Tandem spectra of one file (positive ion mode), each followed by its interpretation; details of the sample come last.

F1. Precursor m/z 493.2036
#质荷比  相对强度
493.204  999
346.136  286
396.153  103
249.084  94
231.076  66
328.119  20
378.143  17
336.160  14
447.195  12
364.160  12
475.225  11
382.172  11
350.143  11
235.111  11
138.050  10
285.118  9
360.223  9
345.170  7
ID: Likely formula C24H30N4O6 ([M+Na]+, ion C24H30N4NaO6+). Class: Polypeptides. Eluted at 12.4 min.
Annotated peaks: 328.119 = C18H18NO5+; 336.160 = C21H22NO3+; 346.136 = C15H21N3NaO5+; 396.153 = C19H23N3NaO5+; 493.204 = C24H30N4NaO6+ (precursor)
Possible structures for C24H30N4O6 [M+Na]+ (probability): 7% O=C1CCC(C(=O)N2CCCC2C(=O)NC(Cc2ccccc2)C(=O)N2CCCC2C(=O)O)N1 (in silico); 7% O=C1CCC(C(=O)N2CCCC2C(=O)N2CCCC2C(=O)NC(Cc2ccccc2)C(=O)O)N1 (in silico); 86% something else

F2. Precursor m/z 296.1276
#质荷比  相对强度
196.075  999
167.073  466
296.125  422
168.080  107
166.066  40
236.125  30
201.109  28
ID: Best ion formula, uncertain: C18H18NO3+. Eluted at 12.4 min.
Annotated peaks: 167.073 = C12H9N+•; 168.080 = C12H10N+; 196.075 = C13H10NO+; 296.125 = C18H18NO3+ (precursor)

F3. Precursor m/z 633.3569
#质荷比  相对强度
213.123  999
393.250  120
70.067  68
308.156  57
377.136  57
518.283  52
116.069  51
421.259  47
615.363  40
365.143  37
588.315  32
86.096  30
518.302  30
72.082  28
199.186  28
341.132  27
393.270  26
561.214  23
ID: Likely formula C31H48N6O8 ([M+H]+, ion C31H49N6O8+). Class: Polypeptides. Eluted at 12.5 min.
Annotated peaks: 213.123 = C10H17N2O3+; 308.156 = C10H22N5O6+; 377.136 = C18H21N2O7+; 518.283 = C27H40N3O7+
Possible structures for C31H48N6O8 [M+H]+ (probability): 15% CCC(C)C(NC(=O)C(NC(=O)C1CCCN1C(=O)C1CCC(=O)N1)C(C)C)C(=O)N1CCCC1C(=O)N1CCCC1C(=O)O (in silico); 4% CC(C)CC(NC(=O)C(NC(=O)C1CCCN1C(=O)C1CCC(=O)N1)C(C)C)C(=O)N1CCCC1C(=O)N1CCCC1C(=O)O (in silico); 81% something else

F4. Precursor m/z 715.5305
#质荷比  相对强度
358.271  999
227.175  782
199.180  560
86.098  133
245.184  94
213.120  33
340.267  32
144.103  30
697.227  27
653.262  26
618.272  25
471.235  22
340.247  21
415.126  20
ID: Ion formula C36H71N6O8+; adduct and structure open. Eluted at 12.5 min.
Annotated peaks: 199.180 = C11H23N2O+; 227.175 = C12H23N2O2+; 358.271 = C18H36N3O4+

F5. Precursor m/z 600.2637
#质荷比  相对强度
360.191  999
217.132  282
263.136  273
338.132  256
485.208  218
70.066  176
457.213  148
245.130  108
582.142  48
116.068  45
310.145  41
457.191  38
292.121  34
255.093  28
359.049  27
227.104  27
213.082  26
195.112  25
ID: Likely formula C29H37N5O9 ([M+H]+, ion C29H38N5O9+). Class: Polypeptides. Eluted at 12.6 min.
Annotated peaks: 245.130 = C14H17N2O2+; 263.136 = C9H19N4O5+; 310.145 = C19H20NO3+; 338.132 = C10H20N5O8+; 457.213 = C28H29N2O4+
Possible structures for C29H37N5O9 [M+H]+ (probability): 13% O=C(O)CCC(NC(=O)C1CCC(=O)N1)C(=O)N1CCCC1C(=O)NC(Cc1ccccc1)C(=O)N1CCCC1C(=O)O (in silico); 87% something else

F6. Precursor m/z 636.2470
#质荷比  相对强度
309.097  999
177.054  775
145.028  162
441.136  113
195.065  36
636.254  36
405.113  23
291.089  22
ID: Likely formula C27H38O16 ([M+NH4]+, ion C27H42NO16+). Class: Cinnamic acids and derivatives. Eluted at 12.6 min.
Annotated peaks: 145.028 = C9H5O2+; 177.054 = C10H9O3+; 309.097 = C15H17O7+; 636.254 = C27H42NO16+ (precursor)

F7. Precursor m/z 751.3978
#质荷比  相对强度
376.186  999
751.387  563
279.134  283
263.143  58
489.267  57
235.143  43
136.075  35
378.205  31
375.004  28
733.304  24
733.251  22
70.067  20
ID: Likely formula C39H54N6O9 ([M+H]+, ion C39H55N6O9+). Class: Polypeptides. Eluted at 12.7 min.
Annotated peaks: 263.143 = C19H19O+; 376.186 = C19H26N3O5+
Possible structures for C39H54N6O9 [M+H]+ (probability): 7% CCC(C)C(NC(=O)C(NC(=O)C(N)Cc1ccc(O)cc1)C(C)C)C(=O)N1CCCC1C(=O)N1CCCC1C(=O)NC(Cc1ccc(O)cc1)C(=O)O (in silico); 6% CC(C)CC(NC(=O)C(NC(=O)C(N)Cc1ccc(O)cc1)C(C)C)C(=O)N1CCCC1C(=O)N1CCCC1C(=O)NC(Cc1ccc(O)cc1)C(=O)O (in silico); 87% something else

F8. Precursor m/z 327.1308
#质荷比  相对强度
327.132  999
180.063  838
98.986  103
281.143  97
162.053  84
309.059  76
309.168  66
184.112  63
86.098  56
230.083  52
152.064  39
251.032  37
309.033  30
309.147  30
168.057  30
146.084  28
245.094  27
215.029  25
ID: Likely formula C16H20N2O4 ([M+Na]+, ion C16H20N2NaO4+). Class: Carboxylic acids and derivatives. This ion alone may not settle the call. Eluted at 12.7 min.
Annotated peaks: 162.053 = C7H9NNaO2+; 180.063 = C7H11NNaO3+; 184.112 = C13H14N+; 327.132 = C16H20N2NaO4+ (precursor)

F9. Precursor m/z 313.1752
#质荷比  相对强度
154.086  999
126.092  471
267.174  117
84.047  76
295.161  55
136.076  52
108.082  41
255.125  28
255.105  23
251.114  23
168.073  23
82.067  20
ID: Likely formula C15H24N2O5 ([M+H]+, ion C15H25N2O5+). Class: Carboxylic acids and derivatives. Eluted at 12.7 min.
Annotated peaks: 126.092 = C7H12NO+; 136.076 = C8H10NO+; 154.086 = C8H12NO2+

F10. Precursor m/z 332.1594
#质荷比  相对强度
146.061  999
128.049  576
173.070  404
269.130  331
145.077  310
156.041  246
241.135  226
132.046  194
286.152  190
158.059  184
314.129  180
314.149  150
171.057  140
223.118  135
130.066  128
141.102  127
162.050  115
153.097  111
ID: Likely formula C17H21N3O4 ([M+H]+, ion C17H22N3O4+). Eluted at 12.8 min.
Annotated peaks: 128.049 = C9H6N+; 130.066 = C9H8N+; 141.102 = C7H13N2O+; 146.061 = C9H8NO+; 158.059 = C10H8NO+; 162.050 = C4H8N3O4+; 241.135 = C15H17N2O+; 269.130 = C16H17N2O2+; 314.149 = C17H20N3O3+

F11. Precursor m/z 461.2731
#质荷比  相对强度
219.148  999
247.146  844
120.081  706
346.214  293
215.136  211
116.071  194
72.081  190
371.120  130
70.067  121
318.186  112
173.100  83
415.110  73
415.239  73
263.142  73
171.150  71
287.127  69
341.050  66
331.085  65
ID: Likely formula C24H36N4O5 ([M+H]+, ion C24H37N4O5+). Class: Polypeptides. Eluted at 12.8 min.
Annotated peaks: 72.081 = C4H10N+; 116.071 = C5H10NO2+; 120.081 = C8H10N+; 171.150 = C9H19N2O+; 219.148 = C13H19N2O+; 247.146 = C14H19N2O2+; 287.127 = C17H19O4+; 318.186 = C22H24NO+; 346.214 = C19H28N3O3+
Possible structures for C24H36N4O5 [M+H]+ (probability): 13% CC(C)C(NC(=O)C(N)Cc1ccccc1)C(=O)NC(C(=O)N1CCCC1C(=O)O)C(C)C (in silico); 3% CC(C)C(N)C(=O)NC(Cc1ccccc1)C(=O)NC(C(=O)N1CCCC1C(=O)O)C(C)C (in silico); 84% something else

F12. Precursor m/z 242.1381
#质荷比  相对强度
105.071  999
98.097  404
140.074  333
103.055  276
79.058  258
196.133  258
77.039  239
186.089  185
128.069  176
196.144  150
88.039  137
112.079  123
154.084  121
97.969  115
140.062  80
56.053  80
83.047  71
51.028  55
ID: Ion formula C12H20NO4+; adduct and structure open. Eluted at 12.9 min.
Annotated peaks: 77.039 = C6H5+; 88.039 = C3H6NO2+; 98.097 = C6H12N+; 103.055 = C8H7+; 105.071 = C8H9+; 196.133 = C11H18NO2+

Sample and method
Source given for the study: vinegar
MS platform: Agilent 5977B,  TripleTOF5600
Material: commercial vinegar
Data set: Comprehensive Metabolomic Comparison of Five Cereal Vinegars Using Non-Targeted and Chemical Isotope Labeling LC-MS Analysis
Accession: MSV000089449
